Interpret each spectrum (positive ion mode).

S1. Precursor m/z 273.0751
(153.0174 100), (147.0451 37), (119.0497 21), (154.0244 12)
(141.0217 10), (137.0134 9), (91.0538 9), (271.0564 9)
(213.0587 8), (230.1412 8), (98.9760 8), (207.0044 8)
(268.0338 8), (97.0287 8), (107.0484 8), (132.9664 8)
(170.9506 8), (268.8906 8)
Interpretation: Ion formula C15H13O5+; adduct and structure open. Elutes at 286 s.
Peak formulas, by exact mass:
- 91.0538 = C7H7+ (C8H6O5 lost)
- 97.0287 = C5H5O2+ (C10H8O3 lost)
- 107.0484 = C7H7O+ (C8H6O4 lost)
- 119.0497 = C8H7O+ (C7H6O4 lost)
- 147.0451 = C9H7O2+ (C6H6O3 lost)
- 153.0174 = C7H5O4+ (C8H8O lost)
Candidates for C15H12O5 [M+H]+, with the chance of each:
- 0.23 Naringenin chalcone, O=C(C=Cc1ccc(O)cc1)c1c(O)cc(O)cc1O
- 0.77 not listed

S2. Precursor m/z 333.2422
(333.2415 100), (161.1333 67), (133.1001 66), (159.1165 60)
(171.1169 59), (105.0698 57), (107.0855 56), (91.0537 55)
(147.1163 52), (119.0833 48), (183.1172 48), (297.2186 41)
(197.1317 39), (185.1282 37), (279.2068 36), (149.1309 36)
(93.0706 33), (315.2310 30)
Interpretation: Ion formula C21H33O3+; adduct and structure open. Class: Steroids and steroid derivatives. Elutes at 288 s.
Peak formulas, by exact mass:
- 91.0537 = C7H7+
- 93.0706 = C7H9+
- 105.0698 = C8H9+
- 107.0855 = C8H11+
- 133.1001 = C10H13+
- 147.1163 = C11H15+ (C10H18O3 lost)
- 149.1309 = C11H17+ (C10H16O3 lost)
- 159.1165 = C12H15+ (C9H18O3 lost)
- 161.1333 = C12H17+ (C9H16O3 lost)
- 171.1169 = C13H15+ (C8H18O3 lost)
- 183.1172 = C14H15+ (C7H18O3 lost)
- 297.2186 = C21H29O+ (2 H2O lost)
- 315.2310 = C21H31O2+ (H2O lost)
- 333.2415 = C21H33O3+ (precursor)
Candidates, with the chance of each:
- 0.30 Tetrahydrodeoxycortisol, CC12CCC(O)CC1CCC1C2CCC2(C)C1CCC2(O)C(=O)CO as [M+H-H2O]+
- 0.15 Tetrahydrocorticosterone, CC12CC(O)C3C(CCC4CC(O)CCC43C)C1CCC2C(=O)CO as [M+H-H2O]+
- 0.15 5beta-dihydrodeoxycorticosterone, CC12CCC(=O)CC1CCC1C2CCC2(C)C(C(=O)CO)CCC12 as [M+H]+
- 0.06 Alfaxalone, CC(=O)C1CCC2C3CCC4CC(O)CCC4(C)C3C(=O)CC12C as [M+H]+
- 0.04 CC(=O)C12OC1CC1C3CCC4CC(O)CCC4(C)C3CCC12C as [M+H]+
- 0.30 not listed

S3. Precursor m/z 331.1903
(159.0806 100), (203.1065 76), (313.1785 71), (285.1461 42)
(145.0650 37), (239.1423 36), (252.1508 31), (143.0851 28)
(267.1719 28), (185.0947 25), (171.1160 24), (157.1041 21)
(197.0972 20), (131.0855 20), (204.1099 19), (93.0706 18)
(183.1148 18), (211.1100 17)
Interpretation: Ion formula C20H27O4+; adduct and structure open. Class: Prenol lipids. Elutes at 310 s.
Peak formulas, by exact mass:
- 93.0706 = C7H9+
- 131.0855 = C10H11+
- 143.0851 = C11H11+ (C9H16O4 lost)
- 145.0650 = C10H9O+ (C10H18O3 lost)
- 159.0806 = C11H11O+ (C9H16O3 lost)
- 171.1160 = C13H15+ (C7H12O4 lost)
- 183.1148 = C14H15+ (C6H12O4 lost)
- 185.0947 = C13H13O+ (C7H14O3 lost)
- 197.0972 = C14H13O+ (C6H14O3 lost)
- 203.1065 = C13H15O2+ (C7H12O2 lost)
- 211.1100 = C15H15O+ (C5H12O3 lost)
- 239.1423 = C17H19O+ (C3H8O3 lost)
- 267.1719 = C19H23O+ (CH2O2 + H2O lost)
- 285.1461 = C18H21O3+ (C2H6O lost)
- 313.1785 = C20H25O3+ (H2O lost)

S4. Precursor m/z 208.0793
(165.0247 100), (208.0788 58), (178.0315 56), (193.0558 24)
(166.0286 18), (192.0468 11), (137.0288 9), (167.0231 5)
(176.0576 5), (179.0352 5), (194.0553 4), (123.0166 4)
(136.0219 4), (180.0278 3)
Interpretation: Likely formula C11H13NOS ([M+H]+, ion C11H14NOS+). Elutes at 329 s.
Peak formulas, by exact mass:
- 178.0315 = C9H8NOS+ (C2H6 lost)
- 192.0468 = C10H10NOS+ (CH4 lost)
- 208.0788 = C11H14NOS+ (precursor)

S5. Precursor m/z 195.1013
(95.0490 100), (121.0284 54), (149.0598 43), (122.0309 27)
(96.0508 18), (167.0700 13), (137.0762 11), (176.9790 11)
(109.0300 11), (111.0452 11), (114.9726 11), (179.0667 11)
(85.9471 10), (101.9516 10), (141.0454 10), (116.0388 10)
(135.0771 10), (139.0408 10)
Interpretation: Likely formula C11H14O3 ([M+H]+, ion C11H15O3+). Elutes at 366 s.
Peak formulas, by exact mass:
- 95.0490 = C6H7O+ (C5H8O2 lost)
- 121.0284 = C7H5O2+ (C4H10O lost)
- 149.0598 = C9H9O2+ (C2H6O lost)
- 167.0700 = C9H11O3+ (C2H4 lost)
Candidates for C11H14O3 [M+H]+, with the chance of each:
- 0.28 Butyl paraben, CCCCOC(=O)c1ccc(O)cc1
- 0.10 Isobutyl 4-hydroxybenzoate, CC(C)COC(=O)c1ccc(O)cc1
- 0.03 Ethyl 4-ethoxybenzoate, CCOC(=O)c1ccc(OCC)cc1
- 0.59 not listed

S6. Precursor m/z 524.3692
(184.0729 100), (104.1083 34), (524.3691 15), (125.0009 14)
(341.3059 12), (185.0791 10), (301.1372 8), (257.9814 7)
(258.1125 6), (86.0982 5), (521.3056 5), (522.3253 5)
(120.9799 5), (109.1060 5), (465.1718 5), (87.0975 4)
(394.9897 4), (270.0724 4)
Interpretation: Ion formula C26H55NO7P+; adduct and structure open. Class: Glycerophospholipids. Elutes at 440 s.
Peak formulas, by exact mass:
- 184.0729 = C5H15NO4P+
- 270.0724 = C8H17NO7P+
- 341.3059 = C21H41O3+ (C5H14NO4P lost)
- 524.3691 = C26H55NO7P+ (precursor)

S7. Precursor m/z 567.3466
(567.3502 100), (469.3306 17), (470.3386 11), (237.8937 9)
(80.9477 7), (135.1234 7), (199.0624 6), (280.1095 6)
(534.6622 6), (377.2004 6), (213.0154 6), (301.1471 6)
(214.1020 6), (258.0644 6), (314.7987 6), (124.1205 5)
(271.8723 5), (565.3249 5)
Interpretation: No confident match or formula. Elutes at 476 s.

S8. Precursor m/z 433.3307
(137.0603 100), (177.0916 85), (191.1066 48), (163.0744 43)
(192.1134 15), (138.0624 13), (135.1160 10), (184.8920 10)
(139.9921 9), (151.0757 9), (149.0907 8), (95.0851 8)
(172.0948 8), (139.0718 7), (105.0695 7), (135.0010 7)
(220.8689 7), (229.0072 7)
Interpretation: Ion formula C27H45O4+; adduct and structure open. Class: Prenol lipids. Elutes at 507 s.
Peak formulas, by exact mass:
- 95.0851 = C7H11+
- 105.0695 = C8H9+
- 135.1160 = C10H15+
- 137.0603 = C8H9O2+
- 151.0757 = C9H11O2+
- 163.0744 = C10H11O2+
- 177.0916 = C11H13O2+
- 191.1066 = C12H15O2+

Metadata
Organisms in the study include: Homo sapiens, Rattus norvegicus
Mass spectrometer: maXis
Preparation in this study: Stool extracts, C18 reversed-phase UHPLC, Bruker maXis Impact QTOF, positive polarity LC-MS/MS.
Material: stool
Method: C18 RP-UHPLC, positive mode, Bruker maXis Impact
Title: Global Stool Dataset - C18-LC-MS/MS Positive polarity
